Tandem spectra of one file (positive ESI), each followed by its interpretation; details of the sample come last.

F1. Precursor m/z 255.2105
81.0699 : 36 "C6H9+" | 91.8941 : 21 | 95.0855 : 30 "C7H11+" | 105.0696 : 23 "C8H9+" | 107.0856 : 35 "C8H11+" | 121.1012 : 33 "C9H13+" | 131.0854 : 22 "C10H11+" | 133.1014 : 35 "C10H13+" | 135.1164 : 23 "C10H15+" | 145.1013 : 133 "C11H13+" | 147.1169 : 177 "C11H15+" | 159.1170 : 102 "C12H15+ loss of C7H12" | 161.1328 : 31 "C12H17+ loss of C7H10" | 173.1324 : 77 "C13H17+ loss of C6H10" | 199.1485 : 28 "C15H19+ loss of C4H8" | 237.1492 : 23 | 255.2105 : 1000 "precursor"
Interpretation: The ion is C19H27+. Likely class: Steroids and steroid derivatives. Eluted at 752 s.

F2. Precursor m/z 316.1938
76.0218 : 44 "C2H6NS+" | 77.0056 : 666 "C2H5OS+" | 94.0322 : 1000 "C2H8NOS+" | 121.1010 : 50 "C9H13+" | 163.1476 : 97 "C12H19+" | 316.1931 : 128 "precursor"
Interpretation: The ion is C16H30NO3S+. Eluted at 752 s.

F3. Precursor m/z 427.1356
167.0857 : 113 "C13H11+" | 251.1041 : 1000 "C15H16NaO2+" | 347.2205 : 41 | 427.1358 : 269 "precursor"
Interpretation: C21H24NaO8+; most likely C21H24O8 as [M+Na]+. No structure assigned. Likely class: Organooxygen compounds. Eluted at 753 s.
Structure candidates for C21H24O8 [M+Na]+, most likely first: 0.15 O=C(O)C1OC(OCCOC(c2ccccc2)c2ccccc2)C(O)C(O)C1O (in silico) | 0.15 Bisphenol A mono-B-D-glucuronide, CC(C)(c1ccc(O)cc1)c1ccc(OC2OC(C(=O)O)C(O)C(O)C2O)cc1 | 0.70 none of these

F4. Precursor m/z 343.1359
167.1043 : 116 "C8H16NaO2+" | 181.0105 : 187 "C6H6NaO5+" | 199.0214 : 1000 "C6H8NaO6+" | 343.1350 : 104 "precursor"
Interpretation: C14H24NaO8+; most likely C14H24O8 as [M+Na]+. No structure assigned. Likely class: Organooxygen compounds. Eluted at 753 s.
Structure candidates for C14H24O8 [M+Na]+, most likely first: 0.16 Valproic acid acyl-glucuronide, CCCC(CCC)C(=O)OC1OC(C(=O)O)C(O)C(O)C1O | 0.04 Octanoylglucuronide, CCCCCCCC(=O)OC1OC(C(=O)O)C(O)C(O)C1O | 0.04 CCCCC(CC)C(=O)OC1OC(C(=O)O)C(O)C(O)C1O | 0.76 none of these

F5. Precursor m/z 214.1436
69.0700 : 586 "C5H9+" | 76.0394 : 382 "C2H6NO2+" | 81.0700 : 46 "C6H9+" | 83.0855 : 80 "C6H11+" | 90.0549 : 380 "C3H8NO2+" | 95.0852 : 78 "C7H11+" | 97.1012 : 180 "C7H13+" | 98.9751 : 86 | 111.1168 : 1000 "C8H15+" | 115.0733 : 52 | 116.9851 : 79 | 121.1008 : 63 "C9H13+ loss of C2H7NO3" | 125.0961 : 110 "C8H13O+ loss of C3H7NO2" | 139.1117 : 884 "C9H15O+ loss of C2H5NO2" | 141.0003 : 232 | 158.0269 : 180 | 168.1381 : 115 "C10H18NO+ loss of CH2O2" | 186.1268 : 46 | 214.1436 : 952 "precursor"
Interpretation: The ion is C11H20NO3+. Likely class: Carboxylic acids and derivatives. Eluted at 754 s.

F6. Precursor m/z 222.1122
76.0394 : 134 "C2H6NO2+" | 79.0542 : 46 "C6H7+" | 91.0542 : 326 "C7H7+" | 92.0800 : 52 | 105.0701 : 58 "C8H9+" | 119.0855 : 1000 "C9H11+" | 129.0696 : 70 "C10H9+ loss of C2H7NO3" | 147.0805 : 792 "C10H11O+ loss of C2H5NO2" | 162.1353 : 49 | 176.1073 : 136 "C11H14NO+ loss of CH2O2" | 222.1124 : 347 "precursor"
Interpretation: The ion is C12H16NO3+. Likely class: Carboxylic acids and derivatives. Eluted at 756 s.

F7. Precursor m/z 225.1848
55.0545 : 110 "C4H7+" | 57.0703 : 101 "C4H9+" | 67.0544 : 174 "C5H7+" | 69.0700 : 141 "C5H9+" | 71.0493 : 212 "C4H7O+" | 71.0856 : 67 "C5H11+" | 81.0698 : 332 "C6H9+" | 83.0855 : 156 "C6H11+" | 95.0856 : 453 "C7H11+" | 97.1012 : 195 "C7H13+" | 105.0332 : 57 | 107.0856 : 96 "C8H11+" | 109.1012 : 357 "C8H13+" | 123.1168 : 175 "C9H15+" | 133.1011 : 95 | 137.1323 : 59 "C10H17+ loss of C4H8O2" | 147.1175 : 93 "C11H15+ loss of C3H10O2" | 179.1791 : 163 "C13H23+ loss of CH2O2" | 183.1155 : 59 | 189.1640 : 178 "C14H21+ loss of 2 H2O" | 197.1898 : 1000 "C13H25O+ loss of CO" | 207.1744 : 139 "C14H23O+ loss of H2O"
Interpretation: The ion is C14H25O2+. Likely class: Fatty Acyls. Eluted at 756 s.

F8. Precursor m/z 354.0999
86.0964 : 57 "C5H12N+" | 189.0547 : 208 "C11H9O3+" | 274.1435 : 1000 "C16H20NO3+ loss of SO3" | 354.1001 : 268 "precursor"
Interpretation: C16H20NO6S+; most likely C16H19NO6S as [M+H]+. No structure assigned. Eluted at 757 s.
Structure candidates for C16H19NO6S [M+H]+, most likely first: 0.08 O=C(C=CC=Cc1ccc(OS(=O)(=O)O)c(O)c1)N1CCCCC1 (in silico) | 0.07 O=C(C=CC=Cc1ccc(O)c(OS(=O)(=O)O)c1)N1CCCCC1 (in silico) | 0.85 none of these

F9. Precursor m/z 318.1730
69.0699 : 224 "C5H9+" | 79.0014 : 137 | 81.0698 : 224 "C6H9+" | 88.0393 : 793 "C3H6NO2+" | 95.0853 : 321 "C7H11+" | 96.0280 : 323 | 111.1168 : 81 "C8H15+" | 119.0857 : 143 "C9H11+" | 127.0209 : 178 "C6H7OS+" | 135.1168 : 116 "C10H15+" | 137.1325 : 250 "C10H17+" | 145.0319 : 397 "C6H9O2S+" | 161.1323 : 358 "C12H17+" | 169.1044 : 809 "C10H17S+" | 179.1428 : 384 "C12H19O+" | 183.1201 : 128 "C11H19S+" | 211.1147 : 393 "C12H19OS+" | 229.1254 : 1000 "C12H21O2S+ loss of C3H7NO2" | 277.1408 : 113 | 300.1635 : 94 "C15H26NO3S+ loss of H2O" | 301.1467 : 138 "C15H25O4S+ loss of NH3" | 318.1748 : 184 "precursor"
Interpretation: C15H28NO4S+; most likely C15H27NO4S as [M+H]+. No structure assigned. Likely class: Carboxylic acids and derivatives. Eluted at 757 s.
Structure candidates for C15H27NO4S [M+H]+, most likely first: 0.05 CCCCCCC=CCC(CC(=O)O)SCC(N)C(=O)O (in silico) | 0.05 CCCCCCCC1CC(SCC(N)C(=O)O)CC(=O)O1 (in silico) | 0.90 none of these

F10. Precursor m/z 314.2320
60.0810 : 106 "C3H10N+" | 85.0284 : 849 "C4H5O2+" | 153.1274 : 91 "C10H17O+" | 157.0495 : 55 | 255.1588 : 335 "C14H23O4+ loss of C3H9N" | 314.2322 : 1000 "precursor"
Interpretation: [M]+ of CAR 10:1, C17H32NO4; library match, given at the level the spectrum supports. (acylcarnitine). Eluted at 758 s.

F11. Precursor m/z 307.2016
122.0962 : 122 "C8H12N+" | 126.0913 : 53 "C7H12NO+" | 164.1070 : 83 "C10H14NO+" | 182.1176 : 1000 "C10H16NO2+" | 247.1802 : 218 "C15H23N2O+ loss of C2H4O2" | 307.2017 : 161 "precursor"
Interpretation: C17H27N2O3+; most likely C17H26N2O3 as [M+H]+. No structure assigned. Eluted at 759 s.

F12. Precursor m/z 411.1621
184.0731 : 131 "C9H12O4+•" | 199.0208 : 88 "C6H8NaO6+" | 235.1303 : 1000 "C12H20NaO3+" | 235.1669 : 48 "C13H24NaO2+" | 411.1593 : 260 "precursor"
Interpretation: C18H28NaO9+; most likely C18H28O9 as [M+Na]+. No structure assigned. Eluted at 762 s.

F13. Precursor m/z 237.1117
95.0855 : 54 "C7H11+" | 109.1013 : 63 "C8H13+" | 135.0805 : 81 "C9H11O+" | 149.0966 : 54 "C10H13O+ loss of C3H4O3" | 177.0909 : 132 "C11H13O2+ loss of C2H4O2" | 191.1068 : 65 "C12H15O2+ loss of CH2O2" | 193.0860 : 82 "C11H13O3+ loss of C2H4O" | 195.1016 : 1000 "C11H15O3+ loss of C2H2O" | 237.1105 : 98 "precursor"
Interpretation: The ion is C13H17O4+. Eluted at 763 s.

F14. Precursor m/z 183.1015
81.0334 : 55 "C5H5O+" | 113.9637 : 92 | 118.9673 : 60 | 131.9742 : 55 | 159.9690 : 53 | 165.0910 : 937 "C10H13O2+ loss of H2O" | 183.1016 : 1000 "precursor"
Interpretation: C10H15O3+; most likely C10H14O3 as [M+H]+. No structure assigned. Eluted at 765 s.

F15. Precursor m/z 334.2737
58.0654 : 25 "C3H8N+" | 91.0541 : 124 "C7H7+" | 188.0370 : 5 | 204.0067 : 7 | 205.7720 : 6 | 242.2111 : 115 "C14H28NO2+ loss of C7H8" | 334.2739 : 1000 "precursor"
Interpretation: C21H36NO2+; most likely C21H36NO2 as [M]+. No structure assigned. Likely class: Benzene and substituted derivatives. Eluted at 766 s.
Structure candidates for C21H36NO2 [M]+, most likely first: 0.20 C[N+](C)(CCCCCCCCCCCC(=O)O)Cc1ccccc1 (in silico) | 0.80 none of these

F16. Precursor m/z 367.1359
181.0106 : 172 "C6H6NaO5+" | 191.1043 : 589 "C10H16NaO2+" | 199.0213 : 1000 "C6H8NaO6+" | 268.1514 : 100 | 367.1357 : 271 "precursor"
Interpretation: C16H24NaO8+; most likely C16H24O8 as [M+Na]+. No structure assigned. Likely class: Organooxygen compounds. Eluted at 767 s.

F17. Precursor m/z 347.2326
61.0398 : 127 | 131.0860 : 20 "C10H11+" | 151.1116 : 36 "C10H15O+" | 251.1791 : 132 "C19H23+ loss of CH8N2O3" | 260.2234 : 18 | 269.1901 : 440 "C19H25O+ loss of CH6N2O2" | 287.2004 : 260 "C19H27O2+ loss of CH4N2O" | 311.2092 : 41 | 312.1965 : 44 "C20H26NO2+ loss of H2O + NH3" | 329.2224 : 69 "C20H29N2O2+ loss of H2O" | 347.2329 : 1000 "precursor"
Interpretation: C20H31N2O3+; most likely C20H30N2O3 as [M+H]+. No structure assigned. Likely class: Steroids and steroid derivatives. Eluted at 769 s.
Structure candidates for C20H30N2O3 [M+H]+, most likely first: 0.15 CC12CC(O)C3C(CCC4=CC(NC(N)=O)CCC43C)C1CCC2=O | 0.85 none of these

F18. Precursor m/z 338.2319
60.0810 : 136 "C3H10N+" | 81.0700 : 24 "C6H9+" | 85.0284 : 487 "C4H5O2+" | 93.0699 : 70 "C7H9+" | 107.0856 : 40 "C8H11+" | 133.1008 : 35 "C10H13+" | 135.1168 : 259 "C10H15+" | 144.1021 : 37 "C7H14NO2+" | 149.1324 : 42 "C11H17+" | 157.0496 : 68 "C7H9O4+" | 159.1172 : 43 "C12H15+" | 177.1273 : 63 "C12H17O+" | 279.1598 : 26 "C16H23O4+ loss of C3H9N" | 338.2324 : 1000 "precursor"
Interpretation: CAR 12:3, C19H31NO4, [M+H]+; acylcarnitine by its class-specific fragments. Eluted at 769 s.

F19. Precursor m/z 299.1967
69.0701 : 122 "C5H9+" | 83.0604 : 73 "C4H7N2+" | 84.0443 : 129 "C4H6NO+" | 101.0711 : 184 "C4H9N2O+" | 129.0659 : 442 "C5H9N2O2+" | 130.0500 : 1000 "C5H8NO3+" | 135.1168 : 147 "C10H15+" | 147.0765 : 685 "C5H11N2O3+" | 153.1274 : 319 "C10H17O+" | 170.1535 : 130 "C10H20NO+" | 281.1882 : 43 | 282.1705 : 95 "C15H24NO4+ loss of NH3" | 299.1964 : 370 "precursor"
Interpretation: The ion is C15H27N2O4+. Likely class: Carboxylic acids and derivatives. Eluted at 770 s.

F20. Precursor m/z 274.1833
55.0546 : 75 "C4H7+" | 61.0108 : 114 "C2H5S+" | 69.0700 : 293 "C5H9+" | 81.0698 : 189 "C6H9+" | 83.0855 : 68 "C6H11+" | 95.0855 : 247 "C7H11+" | 111.1167 : 104 "C8H15+" | 119.0853 : 89 "C9H11+" | 123.0802 : 59 "C8H11O+" | 127.0212 : 148 "C6H7OS+" | 133.1014 : 67 "C10H13+" | 135.1169 : 75 "C10H15+" | 137.1324 : 301 "C10H17+" | 145.0318 : 318 "C6H9O2S+" | 161.1322 : 301 "C12H17+" | 169.1044 : 623 "C10H17S+" | 179.1429 : 170 "C12H19O+ loss of C2H9NOS" | 183.1208 : 121 "C11H19S+ loss of C3H9NO2" | 211.1149 : 383 "C12H19OS+ loss of C2H9NO" | 229.1254 : 919 "C12H21O2S+ loss of C2H7N" | 257.1567 : 1000 "C14H25O2S+ loss of NH3" | 274.1843 : 81 "precursor"
Interpretation: The ion is C14H28NO2S+. Eluted at 771 s.

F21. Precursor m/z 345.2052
81.0700 : 116 "C6H9+" | 93.0703 : 47 "C7H9+" | 105.0697 : 106 "C8H9+" | 147.1168 : 335 "C11H15+" | 165.1284 : 42 | 195.1315 : 52 | 200.1643 : 50 | 267.1742 : 78 "C19H23O+ loss of C2H6O3" | 269.1886 : 51 | 281.1908 : 65 "C20H25O+ loss of CH2O2 + H2O" | 281.9984 : 48 | 285.1819 : 89 | 291.1736 : 74 "C21H23O+ loss of 3 H2O" | 309.1843 : 133 "C21H25O2+ loss of 2 H2O" | 327.1606 : 64 | 327.1951 : 269 "C21H27O3+ loss of H2O" | 338.0050 : 58 | 345.2075 : 1000 "precursor"
Interpretation: C21H29O4+; most likely C21H28O4 as [M+H]+. No structure assigned. Eluted at 771 s.
Structure candidates for C21H28O4 [M+H]+, most likely first: 0.32 Formebolone, CC12C=C(C=O)C(=O)C=C1CCC1C2C(O)CC2(C)C1CCC2(C)O | 0.16 Anecortave, CC12CCC(=O)C=C1CCC1C2=CCC2(C)C1CCC2(O)C(=O)CO | 0.06 CC(=O)C1CCC2C3CCC4=CC(=O)C(O)C(O)C4(C)C3=CCC12C | 0.46 none of these

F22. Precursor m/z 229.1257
85.0107 : 89 "C4H5S+" | 127.0212 : 157 "C6H7OS+" | 145.0318 : 163 "C6H9O2S+ loss of C6H12" | 169.1045 : 1000 "C10H17S+ loss of C2H4O2" | 183.1202 : 174 "C11H19S+ loss of CH2O2" | 211.1151 : 123 "C12H19OS+ loss of H2O" | 229.1254 : 821 "precursor"
Interpretation: The ion is C12H21O2S+. Eluted at 773 s.

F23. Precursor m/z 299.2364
81.0698 : 91 "C6H9+" | 95.0854 : 69 "C7H11+" | 109.1011 : 56 "C8H13+" | 130.0500 : 112 | 133.1013 : 87 "C10H13+" | 135.1169 : 65 "C10H15+" | 147.0760 : 60 | 147.1167 : 59 "C11H15+" | 149.1324 : 64 "C11H17+" | 151.1120 : 52 "C10H15O+" | 157.1013 : 56 "C12H13+" | 159.1165 : 88 "C12H15+" | 161.1319 : 98 "C12H17+" | 185.1319 : 49 "C14H17+" | 189.1275 : 47 "C13H17O+" | 201.1631 : 50 "C15H21+ loss of C6H10O" | 211.1477 : 54 "C16H19+ loss of C5H12O" | 239.1794 : 64 "C18H23+ loss of C3H8O" | 241.1955 : 47 "C18H25+ loss of C3H6O" | 255.2105 : 65 "C19H27+ loss of C2H4O" | 281.2263 : 693 "C21H29+ loss of H2O" | 299.2365 : 1000 "precursor"
Interpretation: The ion is C21H31O+. Likely class: Steroids and steroid derivatives. Eluted at 776 s.

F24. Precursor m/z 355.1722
83.0855 : 151 "C6H11+" | 157.0110 : 48 "C4H6NaO5+" | 163.0002 : 269 | 181.0107 : 104 "C6H6NaO5+" | 199.0213 : 1000 "C6H8NaO6+" | 217.0318 : 326 "C6H10NaO7+" | 355.1722 : 611 "precursor"
Interpretation: C16H28NaO7+; most likely C16H28O7 as [M+Na]+. No structure assigned. Likely class: Organooxygen compounds. Eluted at 780 s.
Structure candidates for C16H28O7 [M+Na]+, most likely first: 0.42 CC1CCC(C(C)C)C(OC2OC(C(=O)O)C(O)C(O)C2O)C1 | 0.58 none of these

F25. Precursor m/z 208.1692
57.0702 : 144 "C4H9+" | 67.0543 : 139 "C5H7+" | 71.0856 : 137 "C5H11+" | 79.0543 : 135 "C6H7+" | 81.0699 : 231 "C6H9+" | 82.0651 : 114 "C5H8N+" | 84.0808 : 98 "C5H10N+" | 93.0700 : 194 "C7H9+" | 95.0855 : 190 "C7H11+" | 96.0808 : 176 "C6H10N+" | 97.1013 : 91 "C7H13+" | 98.0964 : 65 "C6H12N+" | 107.0856 : 226 "C8H11+" | 110.0965 : 209 "C7H12N+ loss of C6H10O" | 121.1010 : 177 "C9H13+ loss of C4H9NO" | 124.1120 : 410 "C8H14N+ loss of C5H8O" | 138.1278 : 271 "C9H16N+ loss of C4H6O" | 163.1481 : 115 "C12H19+ loss of CH3NO" | 173.1323 : 81 "C13H17+ loss of H2O + NH3" | 180.1746 : 1000 "C12H22N+ loss of CO" | 190.1583 : 98 "C13H20N+ loss of H2O" | 208.1687 : 113 "precursor"
Interpretation: The ion is C13H22NO+. Eluted at 782 s.

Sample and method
Sample origin: Homo sapiens
This injection: material: urine; treatment: nonsmokers; method: LC-MS/MS positive, data-dependent MS2 setting IE0
Data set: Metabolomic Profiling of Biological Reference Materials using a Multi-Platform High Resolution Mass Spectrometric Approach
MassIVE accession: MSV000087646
